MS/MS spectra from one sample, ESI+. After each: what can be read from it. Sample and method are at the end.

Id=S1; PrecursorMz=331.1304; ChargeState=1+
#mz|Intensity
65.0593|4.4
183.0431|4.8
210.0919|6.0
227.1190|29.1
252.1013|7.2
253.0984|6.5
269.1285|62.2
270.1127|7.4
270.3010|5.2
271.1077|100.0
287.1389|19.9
Unknown. tR 43.1 min.

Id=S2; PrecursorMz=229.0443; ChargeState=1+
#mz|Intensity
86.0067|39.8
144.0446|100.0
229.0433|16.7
C12H9N2OS+; most likely C12H8N2OS as [M+H]+. No structure assigned. Confidence 0.92. tR 43.3 min.
Structure candidates for C12H8N2OS [M+H]+, most likely first: Indothiazinone, O=C(c1nccs1)c1c[nH]c2ccccc12: 41% | 2-(1-benzofuran-3-yl)-1H-pyrimidine-6-thione, S=c1ccnc(-c2coc3ccccc23)[nH]1: 13% | not listed: 46%
Peak formulas, by exact mass: 229.0433: precursor | 144.0446: C9H6NO+ | 86.0067: C3H4NS+

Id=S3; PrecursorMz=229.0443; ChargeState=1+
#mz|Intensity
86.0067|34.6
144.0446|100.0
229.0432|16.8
C12H9N2OS+; most likely C12H8N2OS as [M+H]+. No structure assigned. Confidence 0.92. tR 43.4 min.
Structure candidates for C12H8N2OS [M+H]+, most likely first: Indothiazinone, O=C(c1nccs1)c1c[nH]c2ccccc12: 41% | 2-(1-benzofuran-3-yl)-1H-pyrimidine-6-thione, S=c1ccnc(-c2coc3ccccc23)[nH]1: 13% | not listed: 46%
Peak formulas, by exact mass: 229.0432: precursor | 144.0446: C9H6NO+ | 86.0067: C3H4NS+

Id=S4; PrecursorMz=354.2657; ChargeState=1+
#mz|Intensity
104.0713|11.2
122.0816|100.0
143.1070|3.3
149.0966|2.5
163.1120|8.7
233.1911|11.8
The ion is C20H36NO4+. Confidence 0.92. tR 43.6 min.
Peak formulas, by exact mass: 233.1911: C16H25O+ | 163.1120: C11H15O+ | 122.0816: C4H12NO3+ | 104.0713: C4H10NO2+

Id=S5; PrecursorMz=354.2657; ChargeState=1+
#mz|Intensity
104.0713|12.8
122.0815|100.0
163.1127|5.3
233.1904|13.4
The ion is C20H36NO4+. Confidence 0.92. tR 43.7 min.
Peak formulas, by exact mass: 233.1904: C16H25O+ | 163.1127: C11H15O+ | 122.0815: C4H12NO3+ | 104.0713: C4H10NO2+

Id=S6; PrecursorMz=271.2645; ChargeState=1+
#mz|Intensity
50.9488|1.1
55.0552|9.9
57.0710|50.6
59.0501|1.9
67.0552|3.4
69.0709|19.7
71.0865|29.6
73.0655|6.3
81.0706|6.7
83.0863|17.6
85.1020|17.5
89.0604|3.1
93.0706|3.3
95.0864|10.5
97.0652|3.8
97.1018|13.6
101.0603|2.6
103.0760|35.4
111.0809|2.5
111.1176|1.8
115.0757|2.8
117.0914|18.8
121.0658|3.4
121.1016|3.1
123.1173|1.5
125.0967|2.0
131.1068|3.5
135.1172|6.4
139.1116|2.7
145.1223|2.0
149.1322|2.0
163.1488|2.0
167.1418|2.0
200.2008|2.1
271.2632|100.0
C17H35O2+; most likely C17H34O2 as [M+H]+. No structure assigned. Confidence 0.99. tR 44.0 min.
Structure candidates for C17H34O2 [M+H]+, most likely first: Methyl hexadecanoate, CCCCCCCCCCCCCCCC(=O)OC: 38% | not listed: 62%
Peak formulas, by exact mass: 271.2632: precursor | 139.1116: C9H15O+ | 135.1172: C10H15+ | 131.1068: C7H15O2+ | 121.1016: C9H13+ | 117.0914: C6H13O2+ | 115.0757: C6H11O2+ | 111.0809: C7H11O+ | 103.0760: C5H11O2+ | 101.0603: C5H9O2+ | 97.1018: C7H13+ | 97.0652: C6H9O+ | 95.0864: C7H11+ | 93.0706: C7H9+ | 85.1020: C6H13+ | 83.0863: C6H11+ | 81.0706: C6H9+ | 73.0655: C4H9O+ | 71.0865: C5H11+ | 69.0709: C5H9+ | 67.0552: C5H7+ | 57.0710: C4H9+ | 55.0552: C4H7+

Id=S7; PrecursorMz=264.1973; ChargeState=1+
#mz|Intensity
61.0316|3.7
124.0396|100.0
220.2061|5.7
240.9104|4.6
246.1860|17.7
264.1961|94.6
The ion is C16H26NO2+. Confidence 0.93. tR 44.0 min.
Structure candidates for C16H25NO2 [M+H]+, most likely first: decyl pyridine-4-carboxylate, CCCCCCCCCCOC(=O)c1ccncc1: 26% | 8-methylnonyl pyridine-4-carboxylate, CC(C)CCCCCCCOC(=O)c1ccncc1: 4% | not listed: 70%
Peak formulas, by exact mass: 264.1961: precursor | 246.1860: C16H24NO+ | 124.0396: C6H6NO2+

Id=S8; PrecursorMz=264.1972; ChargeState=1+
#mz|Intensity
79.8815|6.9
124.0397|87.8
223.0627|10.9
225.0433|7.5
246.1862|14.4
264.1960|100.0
The ion is C16H26NO2+. Confidence 0.97. tR 44.1 min.
Peak formulas, by exact mass: 264.1960: precursor | 246.1862: C16H24NO+ | 124.0397: C6H6NO2+

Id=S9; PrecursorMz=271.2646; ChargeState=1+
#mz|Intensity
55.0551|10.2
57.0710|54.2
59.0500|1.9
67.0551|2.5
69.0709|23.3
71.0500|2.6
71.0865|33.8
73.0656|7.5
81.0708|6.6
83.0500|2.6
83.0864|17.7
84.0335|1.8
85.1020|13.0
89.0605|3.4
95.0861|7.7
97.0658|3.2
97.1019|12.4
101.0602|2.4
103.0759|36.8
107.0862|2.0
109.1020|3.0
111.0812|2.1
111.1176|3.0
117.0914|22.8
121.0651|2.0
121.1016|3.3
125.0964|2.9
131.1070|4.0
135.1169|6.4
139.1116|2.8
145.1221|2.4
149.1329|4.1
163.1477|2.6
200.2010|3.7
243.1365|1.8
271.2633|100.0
C17H35O2+; most likely C17H34O2 as [M+H]+. No structure assigned. Class: Fatty Acyls. Confidence 0.99. tR 44.1 min.
Structure candidates for C17H34O2 [M+H]+, most likely first: Methyl hexadecanoate, CCCCCCCCCCCCCCCC(=O)OC: 38% | not listed: 62%
Peak formulas, by exact mass: 271.2633: precursor | 149.1329: C11H17+ | 139.1116: C9H15O+ | 135.1169: C10H15+ | 131.1070: C7H15O2+ | 125.0964: C8H13O+ | 121.1016: C9H13+ | 117.0914: C6H13O2+ | 111.1176: C8H15+ | 109.1020: C8H13+ | 103.0759: C5H11O2+ | 101.0602: C5H9O2+ | 97.1019: C7H13+ | 97.0658: C6H9O+ | 95.0861: C7H11+ | 85.1020: C6H13+ | 83.0864: C6H11+ | 83.0500: C5H7O+ | 81.0708: C6H9+ | 73.0656: C4H9O+ | 71.0865: C5H11+ | 71.0500: C4H7O+ | 69.0709: C5H9+ | 67.0551: C5H7+ | 57.0710: C4H9+ | 55.0551: C4H7+

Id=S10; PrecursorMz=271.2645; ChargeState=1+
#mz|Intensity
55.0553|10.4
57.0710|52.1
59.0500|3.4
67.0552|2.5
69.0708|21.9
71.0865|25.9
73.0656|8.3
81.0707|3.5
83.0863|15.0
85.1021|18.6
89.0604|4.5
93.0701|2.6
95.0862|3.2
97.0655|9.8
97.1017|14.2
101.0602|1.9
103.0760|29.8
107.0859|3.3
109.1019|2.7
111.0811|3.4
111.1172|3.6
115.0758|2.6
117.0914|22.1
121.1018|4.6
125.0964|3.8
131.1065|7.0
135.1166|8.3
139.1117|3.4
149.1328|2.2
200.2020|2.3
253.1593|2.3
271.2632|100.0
C17H35O2+; most likely C17H34O2 as [M+H]+. No structure assigned. Confidence 0.99. tR 44.1 min.
Structure candidates for C17H34O2 [M+H]+, most likely first: Methyl hexadecanoate, CCCCCCCCCCCCCCCC(=O)OC: 38% | not listed: 62%
Peak formulas, by exact mass: 271.2632: precursor | 149.1328: C11H17+ | 139.1117: C9H15O+ | 131.1065: C7H15O2+ | 125.0964: C8H13O+ | 121.1018: C9H13+ | 117.0914: C6H13O2+ | 115.0758: C6H11O2+ | 111.1172: C8H15+ | 111.0811: C7H11O+ | 109.1019: C8H13+ | 107.0859: C8H11+ | 103.0760: C5H11O2+ | 97.1017: C7H13+ | 97.0655: C6H9O+ | 95.0862: C7H11+ | 93.0701: C7H9+ | 85.1021: C6H13+ | 83.0863: C6H11+ | 81.0707: C6H9+ | 73.0656: C4H9O+ | 71.0865: C5H11+ | 69.0708: C5H9+ | 67.0552: C5H7+ | 59.0500: C3H7O+ | 57.0710: C4H9+ | 55.0553: C4H7+

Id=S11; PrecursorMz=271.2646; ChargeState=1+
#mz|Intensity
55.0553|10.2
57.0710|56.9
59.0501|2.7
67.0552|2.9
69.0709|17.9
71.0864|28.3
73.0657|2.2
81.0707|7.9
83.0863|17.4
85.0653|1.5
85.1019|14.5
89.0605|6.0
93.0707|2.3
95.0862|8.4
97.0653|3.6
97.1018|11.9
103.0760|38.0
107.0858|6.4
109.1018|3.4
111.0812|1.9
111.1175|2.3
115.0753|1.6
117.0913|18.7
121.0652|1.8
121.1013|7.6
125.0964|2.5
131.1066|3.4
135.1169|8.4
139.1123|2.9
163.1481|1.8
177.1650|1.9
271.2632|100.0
C17H35O2+; most likely C17H34O2 as [M+H]+. No structure assigned. Confidence 0.99. tR 44.2 min.
Structure candidates for C17H34O2 [M+H]+, most likely first: Methyl hexadecanoate, CCCCCCCCCCCCCCCC(=O)OC: 38% | not listed: 62%
Peak formulas, by exact mass: 271.2632: precursor | 139.1123: C9H15O+ | 135.1169: C10H15+ | 131.1066: C7H15O2+ | 125.0964: C8H13O+ | 121.1013: C9H13+ | 117.0913: C6H13O2+ | 111.1175: C8H15+ | 109.1018: C8H13+ | 107.0858: C8H11+ | 103.0760: C5H11O2+ | 97.1018: C7H13+ | 97.0653: C6H9O+ | 95.0862: C7H11+ | 93.0707: C7H9+ | 85.1019: C6H13+ | 83.0863: C6H11+ | 81.0707: C6H9+ | 71.0864: C5H11+ | 69.0709: C5H9+ | 67.0552: C5H7+ | 59.0501: C3H7O+ | 57.0710: C4H9+ | 55.0553: C4H7+

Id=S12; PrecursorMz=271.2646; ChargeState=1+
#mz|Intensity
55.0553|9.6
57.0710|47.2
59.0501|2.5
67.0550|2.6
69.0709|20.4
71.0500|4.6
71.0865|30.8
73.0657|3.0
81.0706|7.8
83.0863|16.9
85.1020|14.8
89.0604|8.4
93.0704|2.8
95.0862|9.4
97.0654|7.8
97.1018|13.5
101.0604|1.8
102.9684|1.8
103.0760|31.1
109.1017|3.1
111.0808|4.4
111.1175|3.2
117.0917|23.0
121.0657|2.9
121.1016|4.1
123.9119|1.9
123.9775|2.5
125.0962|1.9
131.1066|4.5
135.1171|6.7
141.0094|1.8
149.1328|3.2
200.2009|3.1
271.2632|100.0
C17H35O2+; most likely C17H34O2 as [M+H]+. No structure assigned. Confidence 0.98. tR 44.2 min.
Structure candidates for C17H34O2 [M+H]+, most likely first: Methyl hexadecanoate, CCCCCCCCCCCCCCCC(=O)OC: 38% | not listed: 62%
Peak formulas, by exact mass: 271.2632: precursor | 149.1328: C11H17+ | 135.1171: C10H15+ | 131.1066: C7H15O2+ | 125.0962: C8H13O+ | 121.1016: C9H13+ | 117.0917: C6H13O2+ | 111.1175: C8H15+ | 111.0808: C7H11O+ | 109.1017: C8H13+ | 103.0760: C5H11O2+ | 97.1018: C7H13+ | 97.0654: C6H9O+ | 95.0862: C7H11+ | 93.0704: C7H9+ | 85.1020: C6H13+ | 83.0863: C6H11+ | 81.0706: C6H9+ | 73.0657: C4H9O+ | 71.0865: C5H11+ | 71.0500: C4H7O+ | 69.0709: C5H9+ | 67.0550: C5H7+ | 59.0501: C3H7O+ | 57.0710: C4H9+ | 55.0553: C4H7+

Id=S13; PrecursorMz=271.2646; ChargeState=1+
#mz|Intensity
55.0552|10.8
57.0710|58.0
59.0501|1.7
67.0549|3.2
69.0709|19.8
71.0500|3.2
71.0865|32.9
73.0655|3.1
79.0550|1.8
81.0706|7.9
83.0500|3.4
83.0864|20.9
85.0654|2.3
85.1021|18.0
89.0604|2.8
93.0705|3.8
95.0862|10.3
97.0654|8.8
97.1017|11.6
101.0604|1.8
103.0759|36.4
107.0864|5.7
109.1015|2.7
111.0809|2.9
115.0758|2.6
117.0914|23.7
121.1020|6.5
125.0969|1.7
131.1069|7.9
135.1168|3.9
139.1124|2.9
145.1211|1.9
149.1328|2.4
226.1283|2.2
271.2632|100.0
C17H35O2+; most likely C17H34O2 as [M+H]+. No structure assigned. Class: Fatty Acyls. Confidence 0.99. tR 44.3 min.
Structure candidates for C17H34O2 [M+H]+, most likely first: Methyl hexadecanoate, CCCCCCCCCCCCCCCC(=O)OC: 38% | not listed: 62%
Peak formulas, by exact mass: 271.2632: precursor | 149.1328: C11H17+ | 139.1124: C9H15O+ | 135.1168: C10H15+ | 131.1069: C7H15O2+ | 121.1020: C9H13+ | 117.0914: C6H13O2+ | 115.0758: C6H11O2+ | 111.0809: C7H11O+ | 109.1015: C8H13+ | 107.0864: C8H11+ | 103.0759: C5H11O2+ | 97.1017: C7H13+ | 97.0654: C6H9O+ | 95.0862: C7H11+ | 93.0705: C7H9+ | 85.1021: C6H13+ | 85.0654: C5H9O+ | 83.0864: C6H11+ | 83.0500: C5H7O+ | 81.0706: C6H9+ | 73.0655: C4H9O+ | 71.0865: C5H11+ | 71.0500: C4H7O+ | 69.0709: C5H9+ | 67.0549: C5H7+ | 57.0710: C4H9+ | 55.0552: C4H7+

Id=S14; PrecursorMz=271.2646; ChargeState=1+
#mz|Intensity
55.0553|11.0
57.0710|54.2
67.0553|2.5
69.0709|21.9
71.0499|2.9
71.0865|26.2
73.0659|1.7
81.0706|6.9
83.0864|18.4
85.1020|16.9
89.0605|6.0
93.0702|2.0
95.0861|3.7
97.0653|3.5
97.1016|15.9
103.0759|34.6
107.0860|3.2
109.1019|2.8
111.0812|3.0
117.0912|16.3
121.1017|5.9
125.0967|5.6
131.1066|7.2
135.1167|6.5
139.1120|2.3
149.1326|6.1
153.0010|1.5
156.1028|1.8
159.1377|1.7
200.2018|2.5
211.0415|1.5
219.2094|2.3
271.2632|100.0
C17H35O2+; most likely C17H34O2 as [M+H]+. No structure assigned. Confidence 0.99. tR 44.3 min.
Structure candidates for C17H34O2 [M+H]+, most likely first: Methyl hexadecanoate, CCCCCCCCCCCCCCCC(=O)OC: 38% | not listed: 62%
Peak formulas, by exact mass: 271.2632: precursor | 149.1326: C11H17+ | 139.1120: C9H15O+ | 135.1167: C10H15+ | 131.1066: C7H15O2+ | 125.0967: C8H13O+ | 121.1017: C9H13+ | 117.0912: C6H13O2+ | 111.0812: C7H11O+ | 109.1019: C8H13+ | 107.0860: C8H11+ | 103.0759: C5H11O2+ | 97.1016: C7H13+ | 97.0653: C6H9O+ | 95.0861: C7H11+ | 85.1020: C6H13+ | 83.0864: C6H11+ | 81.0706: C6H9+ | 71.0865: C5H11+ | 71.0499: C4H7O+ | 69.0709: C5H9+ | 67.0553: C5H7+ | 57.0710: C4H9+ | 55.0553: C4H7+

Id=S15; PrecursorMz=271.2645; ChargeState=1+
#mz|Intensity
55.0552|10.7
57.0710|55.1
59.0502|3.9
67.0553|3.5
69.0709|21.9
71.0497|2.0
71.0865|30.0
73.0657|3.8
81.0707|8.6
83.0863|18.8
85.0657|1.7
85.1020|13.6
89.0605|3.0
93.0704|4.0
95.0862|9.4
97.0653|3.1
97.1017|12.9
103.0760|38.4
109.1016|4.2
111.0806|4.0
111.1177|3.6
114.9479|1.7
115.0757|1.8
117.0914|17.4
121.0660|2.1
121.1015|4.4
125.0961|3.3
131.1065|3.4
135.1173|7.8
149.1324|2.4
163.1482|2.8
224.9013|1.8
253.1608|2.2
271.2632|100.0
C17H35O2+; most likely C17H34O2 as [M+H]+. No structure assigned. Confidence 0.99. tR 44.3 min.
Structure candidates for C17H34O2 [M+H]+, most likely first: Methyl hexadecanoate, CCCCCCCCCCCCCCCC(=O)OC: 38% | not listed: 62%
Peak formulas, by exact mass: 271.2632: precursor | 149.1324: C11H17+ | 135.1173: C10H15+ | 131.1065: C7H15O2+ | 125.0961: C8H13O+ | 121.1015: C9H13+ | 117.0914: C6H13O2+ | 111.1177: C8H15+ | 111.0806: C7H11O+ | 109.1016: C8H13+ | 103.0760: C5H11O2+ | 97.1017: C7H13+ | 97.0653: C6H9O+ | 95.0862: C7H11+ | 93.0704: C7H9+ | 85.1020: C6H13+ | 83.0863: C6H11+ | 81.0707: C6H9+ | 73.0657: C4H9O+ | 71.0865: C5H11+ | 69.0709: C5H9+ | 67.0553: C5H7+ | 59.0502: C3H7O+ | 57.0710: C4H9+ | 55.0552: C4H7+

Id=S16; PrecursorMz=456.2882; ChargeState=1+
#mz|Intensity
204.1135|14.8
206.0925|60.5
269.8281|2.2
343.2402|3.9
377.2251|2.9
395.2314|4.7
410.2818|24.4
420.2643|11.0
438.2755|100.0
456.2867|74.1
Unknown. tR 44.3 min.

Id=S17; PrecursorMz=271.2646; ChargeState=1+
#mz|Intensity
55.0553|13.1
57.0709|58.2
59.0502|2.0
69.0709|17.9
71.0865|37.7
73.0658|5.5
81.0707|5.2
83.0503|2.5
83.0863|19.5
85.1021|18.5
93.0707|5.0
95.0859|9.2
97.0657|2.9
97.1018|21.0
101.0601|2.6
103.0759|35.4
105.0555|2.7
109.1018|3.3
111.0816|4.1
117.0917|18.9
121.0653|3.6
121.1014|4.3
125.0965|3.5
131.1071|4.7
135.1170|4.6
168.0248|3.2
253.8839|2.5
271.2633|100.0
C17H35O2+; most likely C17H34O2 as [M+H]+. No structure assigned. Confidence 0.98. tR 44.4 min.
Structure candidates for C17H34O2 [M+H]+, most likely first: Methyl hexadecanoate, CCCCCCCCCCCCCCCC(=O)OC: 38% | not listed: 62%
Peak formulas, by exact mass: 271.2633: precursor | 135.1170: C10H15+ | 131.1071: C7H15O2+ | 125.0965: C8H13O+ | 121.1014: C9H13+ | 117.0917: C6H13O2+ | 111.0816: C7H11O+ | 109.1018: C8H13+ | 103.0759: C5H11O2+ | 101.0601: C5H9O2+ | 97.1018: C7H13+ | 97.0657: C6H9O+ | 95.0859: C7H11+ | 93.0707: C7H9+ | 85.1021: C6H13+ | 83.0863: C6H11+ | 83.0503: C5H7O+ | 81.0707: C6H9+ | 73.0658: C4H9O+ | 71.0865: C5H11+ | 69.0709: C5H9+ | 57.0709: C4H9+ | 55.0553: C4H7+

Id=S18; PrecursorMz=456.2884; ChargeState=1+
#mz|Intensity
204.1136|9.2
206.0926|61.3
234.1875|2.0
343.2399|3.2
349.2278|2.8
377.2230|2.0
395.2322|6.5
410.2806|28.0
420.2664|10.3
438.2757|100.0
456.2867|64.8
Unassigned. tR 44.4 min.

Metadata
Species: Streptomyces coelicolor
Mass spectrometer: Diones UltiMate 3000
Preparation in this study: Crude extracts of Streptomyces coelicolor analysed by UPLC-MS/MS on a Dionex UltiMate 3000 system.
Study: Streptomyces data August 2019
